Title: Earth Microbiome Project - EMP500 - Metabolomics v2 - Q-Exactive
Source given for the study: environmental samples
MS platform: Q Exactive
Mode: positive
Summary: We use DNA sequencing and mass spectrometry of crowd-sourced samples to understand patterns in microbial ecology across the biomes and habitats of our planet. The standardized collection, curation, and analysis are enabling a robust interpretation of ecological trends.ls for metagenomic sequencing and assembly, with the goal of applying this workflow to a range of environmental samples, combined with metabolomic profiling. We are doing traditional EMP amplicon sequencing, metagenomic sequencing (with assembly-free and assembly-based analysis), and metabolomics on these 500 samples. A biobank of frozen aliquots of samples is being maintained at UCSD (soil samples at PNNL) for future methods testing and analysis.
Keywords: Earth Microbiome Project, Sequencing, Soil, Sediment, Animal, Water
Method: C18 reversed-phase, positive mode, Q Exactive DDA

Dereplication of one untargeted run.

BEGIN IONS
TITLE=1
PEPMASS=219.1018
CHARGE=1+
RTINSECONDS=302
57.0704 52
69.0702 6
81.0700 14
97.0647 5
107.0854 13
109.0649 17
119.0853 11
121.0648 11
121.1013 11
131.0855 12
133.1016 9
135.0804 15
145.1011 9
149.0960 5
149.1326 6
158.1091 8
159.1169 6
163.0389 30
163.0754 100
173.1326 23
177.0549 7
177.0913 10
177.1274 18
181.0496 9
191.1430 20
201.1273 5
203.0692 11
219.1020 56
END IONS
The ion is C13H15O3+.
Peaks:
- 57.0704 = C4H9+
- 69.0702 = C5H9+
- 81.0700 = C6H9+
- 97.0647 = C6H9O+
- 107.0854 = C8H11+
- 109.0649 = C7H9O+
- 119.0853 = C9H11+
- 121.0648 = C8H9O+
- 121.1013 = C9H13+
- 131.0855 = C10H11+
- 133.1016 = C10H13+
- 135.0804 = C9H11O+
- 145.1011 = C11H13+
- 149.0960 = C10H13O+
- 163.0389 = C9H7O3+
- 163.0754 = C10H11O2+
- 177.0549 = C10H9O3+
- 177.0913 = C11H13O2+
- 219.1020 = precursor

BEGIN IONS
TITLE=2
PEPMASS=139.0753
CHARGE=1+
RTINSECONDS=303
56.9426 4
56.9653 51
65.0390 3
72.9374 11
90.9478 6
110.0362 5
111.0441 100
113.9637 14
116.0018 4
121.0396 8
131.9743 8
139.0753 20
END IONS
Ion C8H11O2+, likely [M+H]+ of C8H10O2; structure open.
Peaks:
- 111.0441 = C6H7O2+
- 139.0753 = precursor
Ranked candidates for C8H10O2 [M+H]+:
- 4-Ethoxyphenol, CCOc1ccc(O)cc1 0.38
- 4-Ethylcatechol, CCc1ccc(O)c(O)c1 0.08
- 2-ethoxyphenol, CCOc1ccccc1O 0.03
- other 0.51

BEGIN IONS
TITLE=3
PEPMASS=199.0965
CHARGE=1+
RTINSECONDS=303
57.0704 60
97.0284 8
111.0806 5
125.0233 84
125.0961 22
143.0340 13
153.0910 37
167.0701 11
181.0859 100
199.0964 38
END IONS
Ion C10H15O4+, likely [M+H]+ of C10H14O4; structure open.
Peaks:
- 57.0704 = C4H9+
- 97.0284 = C5H5O2+
- 111.0806 = C7H11O+
- 125.0233 = C6H5O3+
- 125.0961 = C8H13O+
- 143.0340 = C6H7O4+
- 153.0910 = C9H13O2+
- 167.0701 = C9H11O3+
- 181.0859 = C10H13O3+
- 199.0964 = precursor

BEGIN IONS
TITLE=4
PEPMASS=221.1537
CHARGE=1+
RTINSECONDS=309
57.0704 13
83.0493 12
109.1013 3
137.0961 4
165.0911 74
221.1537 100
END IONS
The ion is C14H21O2+.
Peaks:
- 57.0704 = C4H9+
- 83.0493 = C5H7O+
- 109.1013 = C8H13+
- 137.0961 = C9H13O+
- 165.0911 = C10H13O2+
- 221.1537 = precursor

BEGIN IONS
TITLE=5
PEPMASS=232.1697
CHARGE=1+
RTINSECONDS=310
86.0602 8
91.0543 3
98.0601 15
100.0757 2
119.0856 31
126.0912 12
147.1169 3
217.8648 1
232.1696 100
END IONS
The ion is C15H22NO+. Class: Benzene and substituted derivatives.
Peaks:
- 86.0602 = C4H8NO+
- 91.0543 = C7H7+
- 98.0601 = C5H8NO+
- 100.0757 = C5H10NO+
- 119.0856 = C9H11+
- 126.0912 = C7H12NO+
- 147.1169 = C11H15+
- 232.1696 = precursor

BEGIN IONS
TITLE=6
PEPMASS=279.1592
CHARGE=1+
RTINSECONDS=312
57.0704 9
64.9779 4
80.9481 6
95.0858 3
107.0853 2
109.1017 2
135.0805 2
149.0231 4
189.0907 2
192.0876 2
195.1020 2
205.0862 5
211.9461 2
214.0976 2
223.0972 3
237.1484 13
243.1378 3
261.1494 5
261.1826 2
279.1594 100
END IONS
Ion C16H23O4+, likely [M+H]+ of C16H22O4; structure open.
Peaks:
- 57.0704 = C4H9+
- 95.0858 = C7H11+
- 107.0853 = C8H11+
- 109.1017 = C8H13+
- 135.0805 = C9H11O+
- 149.0231 = C8H5O3+
- 189.0907 = C12H13O2+
- 195.1020 = C11H15O3+
- 205.0862 = C12H13O3+
- 223.0972 = C12H15O4+
- 237.1484 = C14H21O3+
- 243.1378 = C16H19O2+
- 261.1494 = C16H21O3+
- 279.1594 = precursor
Ranked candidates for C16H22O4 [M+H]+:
- 2,5-ditert-butylterephthalic acid, CC(C)(C)c1cc(C(=O)O)c(C(C)(C)C)cc1C(=O)O 0.06
- CC(C)(C)C(=O)c1cc(O)c(C(=O)C(C)(C)C)cc1O 0.04
- other 0.90

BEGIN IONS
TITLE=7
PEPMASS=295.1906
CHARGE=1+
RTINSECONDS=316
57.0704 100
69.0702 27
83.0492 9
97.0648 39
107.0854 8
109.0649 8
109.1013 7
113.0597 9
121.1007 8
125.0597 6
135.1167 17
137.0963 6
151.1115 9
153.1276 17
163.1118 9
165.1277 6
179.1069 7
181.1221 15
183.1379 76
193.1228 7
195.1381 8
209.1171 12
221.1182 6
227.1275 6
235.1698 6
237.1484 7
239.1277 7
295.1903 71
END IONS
The ion is C17H27O4+.
Peaks:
- 57.0704 = C4H9+
- 69.0702 = C5H9+
- 83.0492 = C5H7O+
- 97.0648 = C6H9O+
- 107.0854 = C8H11+
- 109.0649 = C7H9O+
- 109.1013 = C8H13+
- 113.0597 = C6H9O2+
- 121.1007 = C9H13+
- 125.0597 = C7H9O2+
- 135.1167 = C10H15+
- 137.0963 = C9H13O+
- 151.1115 = C10H15O+
- 153.1276 = C10H17O+
- 163.1118 = C11H15O+
- 165.1277 = C11H17O+
- 179.1069 = C11H15O2+
- 181.1221 = C11H17O2+
- 183.1379 = C11H19O2+
- 193.1228 = C12H17O2+
- 195.1381 = C12H19O2+
- 209.1171 = C12H17O3+
- 221.1182 = C13H17O3+
- 227.1275 = C12H19O4+
- 235.1698 = C15H23O2+
- 237.1484 = C14H21O3+
- 239.1277 = C13H19O4+
- 295.1903 = precursor

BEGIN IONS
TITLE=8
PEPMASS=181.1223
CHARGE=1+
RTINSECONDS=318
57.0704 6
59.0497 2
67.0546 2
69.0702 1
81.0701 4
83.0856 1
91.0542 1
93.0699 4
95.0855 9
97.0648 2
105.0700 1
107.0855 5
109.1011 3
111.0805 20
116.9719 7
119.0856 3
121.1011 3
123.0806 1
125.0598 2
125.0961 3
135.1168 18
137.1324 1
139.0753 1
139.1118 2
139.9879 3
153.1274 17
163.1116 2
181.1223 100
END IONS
Ion C11H17O2+, likely [M+H]+ of C11H16O2; structure open.
Peaks:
- 57.0704 = C4H9+
- 59.0497 = C3H7O+
- 67.0546 = C5H7+
- 69.0702 = C5H9+
- 81.0701 = C6H9+
- 83.0856 = C6H11+
- 91.0542 = C7H7+
- 93.0699 = C7H9+
- 95.0855 = C7H11+
- 97.0648 = C6H9O+
- 105.0700 = C8H9+
- 107.0855 = C8H11+
- 109.1011 = C8H13+
- 111.0805 = C7H11O+
- 119.0856 = C9H11+
- 121.1011 = C9H13+
- 123.0806 = C8H11O+
- 125.0598 = C7H9O2+
- 125.0961 = C8H13O+
- 135.1168 = C10H15+
- 137.1324 = C10H17+
- 139.0753 = C8H11O2+
- 139.1118 = C9H15O+
- 153.1274 = C10H17O+
- 163.1116 = C11H15O+
- 181.1223 = precursor

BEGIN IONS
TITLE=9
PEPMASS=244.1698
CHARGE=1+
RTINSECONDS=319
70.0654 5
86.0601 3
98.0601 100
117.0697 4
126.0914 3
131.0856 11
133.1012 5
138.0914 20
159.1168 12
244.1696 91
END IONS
Tentative composition C16H22NO+.
Peaks:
- 70.0654 = C4H8N+
- 98.0601 = C5H8NO+
- 131.0856 = C10H11+
- 133.1012 = C10H13+
- 138.0914 = C8H12NO+
- 159.1168 = C12H15+
- 244.1696 = precursor

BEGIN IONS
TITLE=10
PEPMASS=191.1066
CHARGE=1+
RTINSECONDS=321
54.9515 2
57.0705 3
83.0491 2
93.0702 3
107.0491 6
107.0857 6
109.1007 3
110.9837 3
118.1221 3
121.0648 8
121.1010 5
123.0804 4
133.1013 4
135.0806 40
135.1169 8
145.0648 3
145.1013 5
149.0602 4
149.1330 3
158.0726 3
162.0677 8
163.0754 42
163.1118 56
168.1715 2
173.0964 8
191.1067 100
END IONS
The ion is C12H15O2+.
Peaks:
- 57.0705 = C4H9+
- 93.0702 = C7H9+
- 107.0491 = C7H7O+
- 107.0857 = C8H11+
- 109.1007 = C8H13+
- 121.0648 = C8H9O+
- 121.1010 = C9H13+
- 123.0804 = C8H11O+
- 133.1013 = C10H13+
- 135.0806 = C9H11O+
- 135.1169 = C10H15+
- 145.0648 = C10H9O+
- 145.1013 = C11H13+
- 149.0602 = C9H9O2+
- 162.0677 = C10H10O2+•
- 163.0754 = C10H11O2+
- 163.1118 = C11H15O+
- 173.0964 = C12H13O+
- 191.1067 = precursor

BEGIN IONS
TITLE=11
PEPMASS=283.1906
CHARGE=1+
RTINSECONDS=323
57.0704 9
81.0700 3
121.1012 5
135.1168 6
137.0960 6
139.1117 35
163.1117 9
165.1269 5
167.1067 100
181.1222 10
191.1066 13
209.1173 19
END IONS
Ion C16H27O4+, likely [M+H]+ of C16H26O4; structure open.
Peaks:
- 57.0704 = C4H9+
- 121.1012 = C9H13+
- 135.1168 = C10H15+
- 137.0960 = C9H13O+
- 139.1117 = C9H15O+
- 163.1117 = C11H15O+
- 165.1269 = C11H17O+
- 167.1067 = C10H15O2+
- 181.1222 = C11H17O2+
- 209.1173 = C12H17O3+

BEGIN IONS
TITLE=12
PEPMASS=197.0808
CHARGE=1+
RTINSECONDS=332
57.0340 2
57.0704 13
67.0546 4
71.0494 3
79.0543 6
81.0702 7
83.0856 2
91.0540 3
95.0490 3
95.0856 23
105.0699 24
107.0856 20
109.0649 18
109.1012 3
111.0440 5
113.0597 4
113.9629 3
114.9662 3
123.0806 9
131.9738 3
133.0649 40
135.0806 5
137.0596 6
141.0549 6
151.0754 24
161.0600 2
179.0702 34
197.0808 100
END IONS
The ion is C10H13O4+.
Peaks:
- 57.0340 = C3H5O+
- 57.0704 = C4H9+
- 67.0546 = C5H7+
- 71.0494 = C4H7O+
- 79.0543 = C6H7+
- 81.0702 = C6H9+
- 83.0856 = C6H11+
- 91.0540 = C7H7+
- 95.0490 = C6H7O+
- 95.0856 = C7H11+
- 105.0699 = C8H9+
- 107.0856 = C8H11+
- 109.0649 = C7H9O+
- 109.1012 = C8H13+
- 111.0440 = C6H7O2+
- 113.0597 = C6H9O2+
- 123.0806 = C8H11O+
- 133.0649 = C9H9O+
- 135.0806 = C9H11O+
- 137.0596 = C8H9O2+
- 141.0549 = C7H9O3+
- 151.0754 = C9H11O2+
- 161.0600 = C10H9O2+
- 179.0702 = C10H11O3+
- 197.0808 = precursor

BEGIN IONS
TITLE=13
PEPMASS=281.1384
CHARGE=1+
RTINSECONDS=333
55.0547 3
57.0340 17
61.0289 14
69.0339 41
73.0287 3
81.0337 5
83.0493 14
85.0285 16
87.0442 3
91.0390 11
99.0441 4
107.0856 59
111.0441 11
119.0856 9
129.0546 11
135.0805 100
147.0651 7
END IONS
The ion is C15H21O5+.
Peaks:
- 57.0340 = C3H5O+
- 61.0289 = C2H5O2+
- 69.0339 = C4H5O+
- 81.0337 = C5H5O+
- 83.0493 = C5H7O+
- 85.0285 = C4H5O2+
- 91.0390 = C3H7O3+
- 107.0856 = C8H11+
- 111.0441 = C6H7O2+
- 119.0856 = C9H11+
- 129.0546 = C6H9O3+
- 135.0805 = C9H11O+
- 147.0651 = C6H11O4+
Ranked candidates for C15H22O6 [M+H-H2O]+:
- Cc1ccc(C2OC(CO)C(O)C(C(O)CO)O2)cc1C 0.27
- Cc1ccc(C2OCC(O)C(C(O)C(O)CO)O2)cc1C 0.09
- Cc1ccc(C2OCC(O)C(C(O)C(O)CO)O2)c(C)c1 0.07
- other 0.57

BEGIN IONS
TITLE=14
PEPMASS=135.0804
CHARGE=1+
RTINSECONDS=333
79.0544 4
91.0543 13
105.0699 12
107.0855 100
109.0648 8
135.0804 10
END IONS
The ion is C9H11O+. Class: Benzene and substituted derivatives.
Peaks:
- 91.0543 = C7H7+
- 105.0699 = C8H9+
- 107.0855 = C8H11+
- 109.0648 = C7H9O+
- 135.0804 = precursor

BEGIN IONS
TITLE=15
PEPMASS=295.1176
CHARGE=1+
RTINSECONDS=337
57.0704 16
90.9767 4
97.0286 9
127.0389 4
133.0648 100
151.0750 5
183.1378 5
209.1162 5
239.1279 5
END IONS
The ion is C15H19O6+.
Peaks:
- 57.0704 = C4H9+
- 97.0286 = C5H5O2+
- 133.0648 = C9H9O+
- 151.0750 = C9H11O2+
- 239.1279 = C13H19O4+

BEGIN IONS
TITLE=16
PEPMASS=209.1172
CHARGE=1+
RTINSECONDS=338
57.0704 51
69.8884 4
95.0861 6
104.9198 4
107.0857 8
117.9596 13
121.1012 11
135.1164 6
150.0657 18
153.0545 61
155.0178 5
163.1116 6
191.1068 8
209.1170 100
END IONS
The ion is C12H17O3+.
Peaks:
- 57.0704 = C4H9+
- 95.0861 = C7H11+
- 107.0857 = C8H11+
- 121.1012 = C9H13+
- 135.1164 = C10H15+
- 153.0545 = C8H9O3+
- 163.1116 = C11H15O+
- 191.1068 = C12H15O2+
- 209.1170 = precursor

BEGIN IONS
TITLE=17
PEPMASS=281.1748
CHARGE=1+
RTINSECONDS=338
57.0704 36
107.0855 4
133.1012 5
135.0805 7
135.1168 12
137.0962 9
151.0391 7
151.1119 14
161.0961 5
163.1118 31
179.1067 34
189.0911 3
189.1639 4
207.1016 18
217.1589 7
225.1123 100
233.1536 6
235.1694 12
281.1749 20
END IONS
The ion is C16H25O4+.
Peaks:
- 57.0704 = C4H9+
- 133.1012 = C10H13+
- 135.0805 = C9H11O+
- 135.1168 = C10H15+
- 137.0962 = C9H13O+
- 151.0391 = C8H7O3+
- 151.1119 = C10H15O+
- 161.0961 = C11H13O+
- 163.1118 = C11H15O+
- 179.1067 = C11H15O2+
- 207.1016 = C12H15O3+
- 217.1589 = C15H21O+
- 225.1123 = C12H17O4+
- 233.1536 = C15H21O2+
- 235.1694 = C15H23O2+
- 281.1749 = precursor

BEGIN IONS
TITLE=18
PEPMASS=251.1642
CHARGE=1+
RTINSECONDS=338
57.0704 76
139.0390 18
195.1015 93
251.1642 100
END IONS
Ion C15H23O3+, likely [M+H]+ of C15H22O3; structure open. Class: Benzene and substituted derivatives.
Peaks:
- 57.0704 = C4H9+
- 139.0390 = C7H7O3+
- 195.1015 = C11H15O3+
- 251.1642 = precursor
Ranked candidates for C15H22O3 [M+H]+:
- 3,5-Di-Tert-Butyl-4-Hydroxybenzoic Acid, CC(C)(C)c1cc(C(=O)O)cc(C(C)(C)C)c1O 0.30
- other 0.70

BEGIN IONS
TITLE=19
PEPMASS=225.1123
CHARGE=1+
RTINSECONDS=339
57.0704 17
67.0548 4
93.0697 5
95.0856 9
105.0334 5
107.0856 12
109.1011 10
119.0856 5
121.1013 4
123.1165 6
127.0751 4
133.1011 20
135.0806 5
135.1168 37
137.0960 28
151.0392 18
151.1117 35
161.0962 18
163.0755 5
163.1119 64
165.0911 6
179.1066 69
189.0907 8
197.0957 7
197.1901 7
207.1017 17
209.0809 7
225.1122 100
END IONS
The ion is C12H17O4+. Possibly an in-source product of 17.
Peaks:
- 57.0704 = C4H9+
- 67.0548 = C5H7+
- 93.0697 = C7H9+
- 95.0856 = C7H11+
- 105.0334 = C7H5O+
- 107.0856 = C8H11+
- 109.1011 = C8H13+
- 119.0856 = C9H11+
- 121.1013 = C9H13+
- 123.1165 = C9H15+
- 127.0751 = C7H11O2+
- 133.1011 = C10H13+
- 135.0806 = C9H11O+
- 135.1168 = C10H15+
- 137.0960 = C9H13O+
- 151.0392 = C8H7O3+
- 151.1117 = C10H15O+
- 161.0962 = C11H13O+
- 163.0755 = C10H11O2+
- 163.1119 = C11H15O+
- 165.0911 = C10H13O2+
- 179.1066 = C11H15O2+
- 189.0907 = C12H13O2+
- 207.1017 = C12H15O3+
- 209.0809 = C11H13O4+
- 225.1122 = precursor

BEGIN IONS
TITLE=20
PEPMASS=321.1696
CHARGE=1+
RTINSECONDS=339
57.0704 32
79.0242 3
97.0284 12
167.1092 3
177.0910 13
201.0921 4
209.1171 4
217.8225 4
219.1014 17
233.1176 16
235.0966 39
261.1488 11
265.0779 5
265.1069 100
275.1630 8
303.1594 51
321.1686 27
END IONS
Ion C18H25O5+, likely [M+H]+ of C18H24O5; structure open.
Peaks:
- 57.0704 = C4H9+
- 97.0284 = C5H5O2+
- 177.0910 = C11H13O2+
- 209.1171 = C12H17O3+
- 219.1014 = C13H15O3+
- 233.1176 = C14H17O3+
- 235.0966 = C13H15O4+
- 261.1488 = C16H21O3+
- 265.1069 = C14H17O5+
- 303.1594 = C18H23O4+
- 321.1686 = precursor
Ranked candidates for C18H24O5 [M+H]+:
- CC(=O)C1=C(O)C(CC=C(C)C)=C(O)C(O)(CC=C(C)C)C1=O 0.07
- CC(=O)C1=C(O)C(O)(C(=O)CC=C(C)C)C(CC=C(C)C)C1=O 0.04
- other 0.89

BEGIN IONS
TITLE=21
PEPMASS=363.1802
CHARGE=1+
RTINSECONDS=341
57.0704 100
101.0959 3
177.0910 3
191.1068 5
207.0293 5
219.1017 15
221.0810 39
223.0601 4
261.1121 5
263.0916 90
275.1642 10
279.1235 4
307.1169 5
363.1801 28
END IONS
Ion C20H27O6+, likely [M+H]+ of C20H26O6; structure open.
Peaks:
- 57.0704 = C4H9+
- 191.1068 = C12H15O2+
- 207.0293 = C10H7O5+
- 219.1017 = C13H15O3+
- 221.0810 = C12H13O4+
- 261.1121 = C15H17O4+
- 263.0916 = C14H15O5+
- 275.1642 = C17H23O3+
- 279.1235 = C15H19O5+
- 307.1169 = C16H19O6+
- 363.1801 = precursor

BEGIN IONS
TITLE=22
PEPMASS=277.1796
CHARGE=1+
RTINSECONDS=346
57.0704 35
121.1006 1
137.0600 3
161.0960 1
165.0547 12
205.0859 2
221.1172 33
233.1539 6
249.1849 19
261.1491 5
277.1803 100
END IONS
The ion is C17H25O3+.
Peaks:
- 57.0704 = C4H9+
- 137.0600 = C8H9O2+
- 165.0547 = C9H9O3+
- 205.0859 = C12H13O3+
- 221.1172 = C13H17O3+
- 233.1539 = C15H21O2+
- 249.1849 = C16H25O2+
- 261.1491 = C16H21O3+
- 277.1803 = precursor
